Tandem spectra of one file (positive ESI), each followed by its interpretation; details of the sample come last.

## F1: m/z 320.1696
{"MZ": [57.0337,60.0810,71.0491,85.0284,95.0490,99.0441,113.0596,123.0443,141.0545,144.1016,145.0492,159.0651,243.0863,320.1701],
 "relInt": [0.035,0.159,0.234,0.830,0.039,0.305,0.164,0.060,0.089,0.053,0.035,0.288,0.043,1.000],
 "assignment": ["C3H5O+","C3H10N+","C4H7O+","C4H5O2+","C6H7O+","C5H7O2+","C6H9O2+","C7H7O2+ loss of C7H19NO5","C7H9O3+ loss of C7H17NO4","C7H14NO2+ loss of C7H12O5","C6H9O4+ loss of C8H17NO3","C7H11O4+ loss of C7H15NO3","C11H15O6+ loss of C3H11NO","C14H26NO7+ (precursor)"]}
Ion formula C14H26NO7+; adduct and structure open. (p = 1.00). Elutes at 1.1 min.

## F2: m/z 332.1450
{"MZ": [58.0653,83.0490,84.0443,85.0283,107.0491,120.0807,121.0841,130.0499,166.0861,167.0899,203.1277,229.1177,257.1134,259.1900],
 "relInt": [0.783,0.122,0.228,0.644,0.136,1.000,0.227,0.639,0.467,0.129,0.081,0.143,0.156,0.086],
 "assignment": ["C3H8N+","C5H7O+","C4H6NO+","C4H5O2+","C7H7O+","C8H10N+","","C5H8NO3+","C9H12NO2+ loss of C4H10N2O5","","C10H19O4+ loss of C3H3N3O3","C10H17N2O4+ loss of C3H5NO3","C11H17N2O5+ loss of C2H5NO2",""]}
C13H22N3O7+; most likely C13H21N3O7 as [M+H]+. No structure assigned. (p = 0.92). Elutes at 1.7 min.

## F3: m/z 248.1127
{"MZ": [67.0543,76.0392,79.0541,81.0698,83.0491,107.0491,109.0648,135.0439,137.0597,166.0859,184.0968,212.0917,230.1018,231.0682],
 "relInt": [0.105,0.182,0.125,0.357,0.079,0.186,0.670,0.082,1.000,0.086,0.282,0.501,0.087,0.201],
 "assignment": ["C5H7+ loss of C5H11NO6","C2H6NO2+ loss of C8H12O4","C6H7+ loss of C4H11NO6","C6H9+ loss of C4H9NO6","C5H7O+ loss of C5H11NO5","C7H7O+ loss of C3H11NO5","C7H9O+ loss of C3H9NO5","C8H7O2+ loss of C2H11NO4","C8H9O2+ loss of C2H9NO4","C9H12NO2+ loss of CH6O4","C9H14NO3+ loss of CH2O2 + H2O","C10H14NO4+ loss of 2 H2O","C10H16NO5+ loss of H2O",""]}
C10H18NO6+; most likely C10H17NO6 as [M+H]+. No structure assigned. (p = 0.98). Elutes at 2.4 min.

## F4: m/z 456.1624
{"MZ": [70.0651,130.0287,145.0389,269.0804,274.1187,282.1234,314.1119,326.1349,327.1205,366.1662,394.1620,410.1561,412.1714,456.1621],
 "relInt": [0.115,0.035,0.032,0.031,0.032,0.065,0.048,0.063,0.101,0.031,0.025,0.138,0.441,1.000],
 "assignment": ["C4H8N+","","C8H5N2O+","","C14H16N3O3+ loss of C6H6N4O3","C16H16N3O2+ loss of C4H6N4O4","C14H14N6O3+•","","C15H15N6O3+ loss of C5H7NO3","C18H20N7O2+ loss of C2H2O4","C19H20N7O3+ loss of CH2O3","C19H20N7O4+ loss of CH2O2","C19H22N7O4+ loss of CO2","C20H22N7O6+ (precursor)"]}
Ion formula C20H22N7O6+; adduct and structure open. (p = 0.93). Elutes at 2.9 min.
Ranked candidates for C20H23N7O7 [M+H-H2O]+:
  Folinic acid, Nc1nc(=O)c2c([nH]1)NCC(CNc1ccc(C(=O)NC(CCC(=O)O)C(=O)O)cc1)N2C=O (0.30)
  something else (0.70)

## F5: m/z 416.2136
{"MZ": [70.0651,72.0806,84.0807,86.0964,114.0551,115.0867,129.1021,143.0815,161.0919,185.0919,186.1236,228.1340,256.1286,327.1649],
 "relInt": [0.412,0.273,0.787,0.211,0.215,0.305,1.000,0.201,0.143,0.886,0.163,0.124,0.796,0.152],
 "assignment": ["C4H8N+","C4H10N+","C5H10N+","C5H12N+","C5H8NO2+","C5H11N2O+","C6H13N2O+","C6H11N2O2+","C6H13N2O3+","C8H13N2O3+","C8H16N3O2+","C10H18N3O3+ loss of C7H12N2O4","C11H18N3O4+ loss of C6H12N2O3","C14H23N4O5+ loss of C3H7NO2"]}
C17H30N5O7+; most likely C17H29N5O7 as [M+H]+. No structure assigned. (p = 0.92). Elutes at 3.1 min.

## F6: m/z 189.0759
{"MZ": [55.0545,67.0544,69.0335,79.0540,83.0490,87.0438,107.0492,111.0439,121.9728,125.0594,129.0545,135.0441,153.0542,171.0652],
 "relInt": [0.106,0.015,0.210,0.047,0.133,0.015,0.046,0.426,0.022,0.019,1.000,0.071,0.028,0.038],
 "assignment": ["C4H7+ loss of C4H6O5","","C4H5O+ loss of C4H8O4","C6H7+ loss of C2H6O5","C5H7O+ loss of C3H6O4","","C7H7O+ loss of CH6O4","C6H7O2+ loss of C2H6O3","","","C6H9O3+ loss of C2H4O2","C8H7O2+ loss of 3 H2O","",""]}
Ion formula C8H13O5+; adduct and structure open. (p = 1.00). Elutes at 3.2 min.

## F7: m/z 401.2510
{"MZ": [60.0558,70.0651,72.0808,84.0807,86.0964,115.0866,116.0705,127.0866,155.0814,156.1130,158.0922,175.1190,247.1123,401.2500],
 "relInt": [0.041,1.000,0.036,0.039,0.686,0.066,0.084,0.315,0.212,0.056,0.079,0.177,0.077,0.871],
 "assignment": ["","C4H8N+","","","C5H12N+","C5H11N2O+","C5H10NO2+","C6H11N2O+","C7H11N2O2+","C7H14N3O+","C6H12N3O2+","C6H15N4O2+","","C17H33N6O5+ (precursor)"]}
Best ion formula, uncertain: C17H33N6O5+. (p = 0.57). Elutes at 3.3 min.

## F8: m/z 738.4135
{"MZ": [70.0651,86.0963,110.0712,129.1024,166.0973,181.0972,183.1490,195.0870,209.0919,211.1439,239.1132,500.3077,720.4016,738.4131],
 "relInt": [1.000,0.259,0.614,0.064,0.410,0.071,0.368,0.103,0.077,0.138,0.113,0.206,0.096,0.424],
 "assignment": ["C4H8N+","C5H12N+","C5H8N3+","C6H13N2O+","C8H12N3O+","C9H13N2O2+","C10H19N2O+","C8H11N4O2+","C10H13N2O3+","C11H19N2O2+","C10H15N4O3+","","C39H52F2N7O4+ loss of H2O","C39H54F2N7O5+ (precursor)"]}
Level 4: C39H53F2N7O5 | [M+H]+. Elutes at 3.6 min.

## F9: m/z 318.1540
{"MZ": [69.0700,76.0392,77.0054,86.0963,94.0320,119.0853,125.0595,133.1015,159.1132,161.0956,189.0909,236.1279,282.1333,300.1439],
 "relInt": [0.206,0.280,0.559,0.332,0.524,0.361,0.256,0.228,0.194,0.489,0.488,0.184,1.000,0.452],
 "assignment": ["C5H9+","C2H6NO2+","","C5H12N+","","C9H11+ loss of C5H13NO7","C7H9O2+ loss of C7H15NO5","C10H13+ loss of C4H11NO7","","C11H13O+ loss of C3H11NO6","C12H13O2+ loss of C2H11NO5","C13H18NO3+ loss of CH6O4","C14H20NO5+ loss of 2 H2O","C14H22NO6+ loss of H2O"]}
Ion formula C14H24NO7+; adduct and structure open. (p = 0.98). Elutes at 3.7 min.

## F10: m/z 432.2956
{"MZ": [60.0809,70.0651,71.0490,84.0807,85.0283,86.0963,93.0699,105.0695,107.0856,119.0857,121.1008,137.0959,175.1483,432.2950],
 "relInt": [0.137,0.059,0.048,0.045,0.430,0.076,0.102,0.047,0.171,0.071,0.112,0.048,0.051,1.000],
 "assignment": ["C3H10N+","C4H8N+","C4H7O+","C5H10N+","C4H5O2+","C5H12N+","C7H9+","C8H9+","C8H11+","C9H11+","C9H13+","C9H13O+","C13H19+","C22H42NO7+ (precursor)"]}
Best ion formula, uncertain: C22H42NO7+. (p = 0.53). Elutes at 3.9 min.

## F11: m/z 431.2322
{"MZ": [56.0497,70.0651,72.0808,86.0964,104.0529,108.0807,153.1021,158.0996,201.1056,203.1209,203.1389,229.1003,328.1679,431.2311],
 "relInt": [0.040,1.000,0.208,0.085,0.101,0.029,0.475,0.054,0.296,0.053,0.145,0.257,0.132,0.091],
 "assignment": ["","C4H8N+","C4H10N+","C5H12N+","C4H10NS+","","C8H13N2O+","C8H16NS+","C9H17N2OS+","C9H19N2OS+","C9H19N2O3+","","C15H26N3O3S+ loss of C4H9NO2","C19H35N4O5S+ (precursor)"]}
C19H35N4O5S+; most likely C19H34N4O5S as [M+H]+. No structure assigned. (p = 0.94). Elutes at 4.0 min.

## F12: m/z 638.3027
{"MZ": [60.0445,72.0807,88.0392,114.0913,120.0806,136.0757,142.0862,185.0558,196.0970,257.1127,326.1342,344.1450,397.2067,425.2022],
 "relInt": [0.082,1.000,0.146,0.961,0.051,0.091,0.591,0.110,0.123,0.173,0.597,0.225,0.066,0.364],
 "assignment": ["C2H6NO+","C4H10N+","C3H6NO2+","C6H12NO+","C8H10N+","C8H10NO+","C7H12NO2+","C7H9N2O4+","C10H14NO3+","C11H17N2O5+","C14H20N3O6+","C14H22N3O7+","",""]}
C29H44N5O11+; most likely C29H43N5O11 as [M+H]+. No structure assigned. (p = 0.95). Elutes at 4.6 min.
Ranked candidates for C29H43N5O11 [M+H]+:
  COC(=O)C(Cc1ccc(O)cc1)NC(=O)C(NC(=O)C(CO)NC(=O)C(CC(=O)O)NC(=O)C(NC(C)=O)C(C)C)C(C)C (in silico) (0.22)
  something else (0.78)

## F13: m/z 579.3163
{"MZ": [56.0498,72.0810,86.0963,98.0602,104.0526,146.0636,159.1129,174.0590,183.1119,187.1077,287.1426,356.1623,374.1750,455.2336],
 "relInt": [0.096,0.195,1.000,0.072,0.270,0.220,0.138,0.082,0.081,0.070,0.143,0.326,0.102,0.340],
 "assignment": ["C3H6N+","C4H10N+","C5H12N+","C5H8NO+","C4H10NS+","C6H12NOS+","C7H15N2O2+","C7H12NO2S+","C9H15N2O2+","C8H15N2O3+","","","C16H28N3O5S+",""]}
Ion formula C24H47N6O8S+; adduct and structure open. Another ion of the same compound would help confirm this. (p = 0.94). Elutes at 4.7 min.

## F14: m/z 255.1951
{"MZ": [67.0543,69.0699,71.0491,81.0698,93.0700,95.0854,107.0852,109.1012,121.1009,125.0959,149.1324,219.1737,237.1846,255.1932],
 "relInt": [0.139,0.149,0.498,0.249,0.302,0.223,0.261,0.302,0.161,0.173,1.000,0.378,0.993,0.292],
 "assignment": ["C5H7+ loss of C10H20O3","C5H9+ loss of C10H18O3","C4H7O+ loss of C11H20O2","C6H9+ loss of C9H18O3","C7H9+ loss of C8H18O3","C7H11+ loss of C8H16O3","C8H11+ loss of C7H16O3","C8H13+ loss of C7H14O3","C9H13+ loss of C6H14O3","C8H13O+ loss of C7H14O2","C11H17+ loss of C4H10O3","C15H23O+ loss of 2 H2O","C15H25O2+ loss of H2O","C15H27O3+ (precursor)"]}
Ion formula C15H27O3+; adduct and structure open. (p = 1.00). Elutes at 5.5 min.

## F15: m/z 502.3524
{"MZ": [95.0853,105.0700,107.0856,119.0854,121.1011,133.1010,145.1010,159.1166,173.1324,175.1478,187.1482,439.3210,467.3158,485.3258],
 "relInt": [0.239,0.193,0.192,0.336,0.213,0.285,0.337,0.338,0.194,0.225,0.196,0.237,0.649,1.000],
 "assignment": ["C7H11+","C8H9+","C8H11+","C9H11+","C9H13+","C10H13+","C11H13+","C12H15+","C13H17+","C13H19+","C14H19+","C29H43O3+ loss of CH5NO2","C30H43O4+ loss of H2O + NH3","C30H45O5+ loss of NH3"]}
C30H48NO5+; most likely C30H44O5 as [M+NH4]+. No structure assigned. (p = 0.98). Elutes at 6.0 min.

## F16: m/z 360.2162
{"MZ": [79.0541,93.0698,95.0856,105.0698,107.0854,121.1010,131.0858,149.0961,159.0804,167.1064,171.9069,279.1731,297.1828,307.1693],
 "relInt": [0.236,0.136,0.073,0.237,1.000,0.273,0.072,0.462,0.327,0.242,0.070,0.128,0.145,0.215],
 "assignment": ["C6H7+","C7H9+","C7H11+","C8H9+","C8H11+","C9H13+","C10H11+","C10H13O+","C11H11O+","C10H15O2+ loss of C11H15NO2","","C20H23O+ loss of CH7NO3","","C21H23O2+ loss of 2 H2O + NH3"]}
Best ion formula, uncertain: C21H30NO4+. (p = 0.80). Elutes at 6.1 min.

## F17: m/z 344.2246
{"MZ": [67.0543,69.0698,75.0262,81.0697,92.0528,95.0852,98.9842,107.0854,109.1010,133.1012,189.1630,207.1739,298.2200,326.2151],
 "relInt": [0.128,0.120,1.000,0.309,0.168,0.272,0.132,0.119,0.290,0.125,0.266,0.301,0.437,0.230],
 "assignment": ["C5H7+","C5H9+","C3H7S+","C6H9+","C3H10NS+","C7H11+","","C8H11+","C8H13+","C10H13+","C14H21+ loss of C4H13NO3S","C14H23O+ loss of C4H11NO2S","C17H32NOS+ loss of CH2O2","C18H32NO2S+ loss of H2O"]}
C18H34NO3S+; most likely C18H33NO3S as [M+H]+. No structure assigned. (p = 0.92). Elutes at 6.4 min.

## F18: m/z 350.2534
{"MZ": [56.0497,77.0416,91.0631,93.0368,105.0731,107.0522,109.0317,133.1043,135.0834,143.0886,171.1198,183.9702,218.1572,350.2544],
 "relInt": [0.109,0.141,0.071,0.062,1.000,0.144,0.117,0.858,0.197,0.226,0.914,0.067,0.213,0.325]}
No confident match or formula. Elutes at 6.5 min.

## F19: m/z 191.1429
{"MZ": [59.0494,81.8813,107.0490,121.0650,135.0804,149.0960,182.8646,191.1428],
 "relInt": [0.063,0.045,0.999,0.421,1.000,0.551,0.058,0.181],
 "assignment": ["C3H7O+ loss of C10H12","","C7H7O+ loss of C6H12","C8H9O+ loss of C5H10","C9H11O+ loss of C4H8","C10H13O+ loss of C3H6","","C13H19O+ (precursor)"]}
Ion formula C13H19O+; adduct and structure open. (p = 1.00). Elutes at 6.6 min.

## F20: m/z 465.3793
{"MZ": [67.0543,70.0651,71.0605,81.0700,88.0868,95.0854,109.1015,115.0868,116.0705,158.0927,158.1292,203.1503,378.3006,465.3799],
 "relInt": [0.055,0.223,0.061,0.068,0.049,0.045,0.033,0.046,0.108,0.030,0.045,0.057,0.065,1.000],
 "assignment": ["C5H7+","C4H8N+","","C6H9+","C3H10N3+","C7H11+","C8H13+","C5H11N2O+","C5H10NO2+","C6H12N3O2+","C7H16N3O+","C8H19N4O2+","C23H40NO3+ loss of C3H9N3","C26H49N4O3+ (precursor)"]}
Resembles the [M+H]+ spectrum of FA 18:2 amide of arginine (m/z 437.3486); the precursor differs by +C2H4. 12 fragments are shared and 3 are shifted. So [M+H]+ of C26H48N4O3. The link is tentative. Elutes at 6.8 min.

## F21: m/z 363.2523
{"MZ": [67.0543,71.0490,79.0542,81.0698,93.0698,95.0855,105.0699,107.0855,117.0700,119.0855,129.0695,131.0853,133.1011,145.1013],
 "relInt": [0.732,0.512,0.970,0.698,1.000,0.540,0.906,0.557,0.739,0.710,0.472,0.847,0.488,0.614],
 "assignment": ["C5H7+","C4H7O+","C6H7+","C6H9+","C7H9+","C7H11+","C8H9+","C8H11+","C9H9+","C9H11+","C10H9+","C10H11+","C10H13+","C11H13+"]}
Ion formula C22H35O4+; adduct and structure open. (p = 1.00). Elutes at 6.8 min.

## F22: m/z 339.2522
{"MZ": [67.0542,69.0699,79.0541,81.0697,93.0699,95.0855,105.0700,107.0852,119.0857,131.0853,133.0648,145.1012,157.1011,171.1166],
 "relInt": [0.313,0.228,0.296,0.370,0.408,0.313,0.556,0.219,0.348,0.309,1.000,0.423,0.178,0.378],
 "assignment": ["C5H7+","C5H9+","C6H7+","C6H9+","C7H9+","C7H11+","C8H9+","C8H11+","C9H11+","C10H11+","C9H9O+","C11H13+ loss of C9H22O4","C12H13+ loss of C8H22O4","C13H15+ loss of C7H20O4"]}
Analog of 1,10a-dihydroxy-4,4,7,11b-tetramethyl-1,2,3,4a,5,6,6a,7,11,11a-decahydronaphtho[2,1-f][1]benzofuran-9-one (CC1C2=CC(=O)OC2(O)CC2C1CCC1C(C)(C)CCC(O)C21C); mass difference +4.0313, +H4. (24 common, 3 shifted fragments) Ion C20H35O4+, neutral C20H34O4. Treat the relationship as a lead only. Elutes at 6.8 min.

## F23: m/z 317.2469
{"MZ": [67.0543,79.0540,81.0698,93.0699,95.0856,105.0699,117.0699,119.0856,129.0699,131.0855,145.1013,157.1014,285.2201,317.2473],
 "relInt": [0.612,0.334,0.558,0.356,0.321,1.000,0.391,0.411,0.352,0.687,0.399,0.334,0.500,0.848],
 "assignment": ["C5H7+","C6H7+","C6H9+","C7H9+","C7H11+","C8H9+","C9H9+","C9H11+ loss of C12H22O2","C10H9+ loss of C11H24O2","C10H11+ loss of C11H22O2","C11H13+ loss of C10H20O2","C12H13+ loss of C9H20O2","C20H29O+ loss of CH4O","C21H33O2+ (precursor)"]}
Ion formula C21H33O2+; adduct and structure open. (p = 1.00). Elutes at 8.2 min.

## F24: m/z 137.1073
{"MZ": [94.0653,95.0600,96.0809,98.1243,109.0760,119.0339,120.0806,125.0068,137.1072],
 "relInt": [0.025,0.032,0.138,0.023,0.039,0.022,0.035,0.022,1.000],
 "assignment": ["C6H8N+ loss of C2H5N","C5H7N2+ loss of C3H6","C6H10N+ loss of C2H3N","","C6H9N2+ loss of C2H4","","C8H10N+ loss of NH3","","C8H13N2+ (precursor)"]}
Ion formula C8H13N2+; adduct and structure open. (p = 0.92). Elutes at 9.1 min.

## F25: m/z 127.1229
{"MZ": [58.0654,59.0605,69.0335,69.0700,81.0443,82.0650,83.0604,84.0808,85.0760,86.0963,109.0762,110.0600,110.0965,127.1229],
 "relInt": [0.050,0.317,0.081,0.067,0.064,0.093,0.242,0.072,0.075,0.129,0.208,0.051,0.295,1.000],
 "assignment": ["C3H8N+ loss of C4H7N","C2H7N2+ loss of C5H8","","C5H9+ loss of C2H6N2","","C5H8N+ loss of C2H7N","C4H7N2+ loss of C3H8","C5H10N+ loss of C2H5N","C4H9N2+ loss of C3H6","C5H12N+ loss of C2H3N","","","C7H12N+ loss of NH3","C7H15N2+ (precursor)"]}
Ion formula C7H15N2+; adduct and structure open. (p = 1.00). Elutes at 9.2 min.

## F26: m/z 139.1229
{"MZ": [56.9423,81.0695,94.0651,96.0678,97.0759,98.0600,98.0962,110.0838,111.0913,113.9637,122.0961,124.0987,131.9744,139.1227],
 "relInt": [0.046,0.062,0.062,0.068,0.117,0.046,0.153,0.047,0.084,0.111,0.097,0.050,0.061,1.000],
 "assignment": ["","C6H9+ loss of C2H6N2","C6H8N+ loss of C2H7N","","C5H9N2+ loss of C3H6","","C6H12N+ loss of C2H3N","","C6H11N2+ loss of C2H4","","C8H12N+ loss of NH3","","","C8H15N2+ (precursor)"]}
Ion formula C8H15N2+; adduct and structure open. (p = 1.00). Elutes at 9.4 min.

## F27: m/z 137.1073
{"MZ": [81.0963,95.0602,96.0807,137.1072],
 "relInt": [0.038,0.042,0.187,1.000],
 "assignment": ["","C5H7N2+ loss of C3H6","C6H10N+ loss of C2H3N","C8H13N2+ (precursor)"]}
Ion formula C8H13N2+; adduct and structure open. (p = 0.99). Elutes at 9.5 min.

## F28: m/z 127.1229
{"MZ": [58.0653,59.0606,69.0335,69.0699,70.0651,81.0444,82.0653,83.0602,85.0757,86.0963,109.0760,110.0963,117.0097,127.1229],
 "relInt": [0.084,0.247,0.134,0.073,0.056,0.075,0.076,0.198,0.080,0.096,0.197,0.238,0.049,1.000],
 "assignment": ["C3H8N+ loss of C4H7N","C2H7N2+ loss of C5H8","","C5H9+ loss of C2H6N2","C4H8N+ loss of C3H7N","","C5H8N+ loss of C2H7N","C4H7N2+ loss of C3H8","C4H9N2+ loss of C3H6","C5H12N+ loss of C2H3N","","C7H12N+ loss of NH3","","C7H15N2+ (precursor)"]}
Ion formula C7H15N2+; adduct and structure open. (p = 1.00). Elutes at 9.7 min.

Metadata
Species: Mus musculus
MS platform: Q Exactive
Preparation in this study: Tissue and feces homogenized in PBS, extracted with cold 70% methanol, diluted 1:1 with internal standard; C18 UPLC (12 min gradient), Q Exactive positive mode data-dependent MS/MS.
Run details: genotype: Baat knockout; material: liver; extract: 70% methanol
Project: BAAT knockout mouse metabolome
Tags: Mouse, bile acid, BAAT
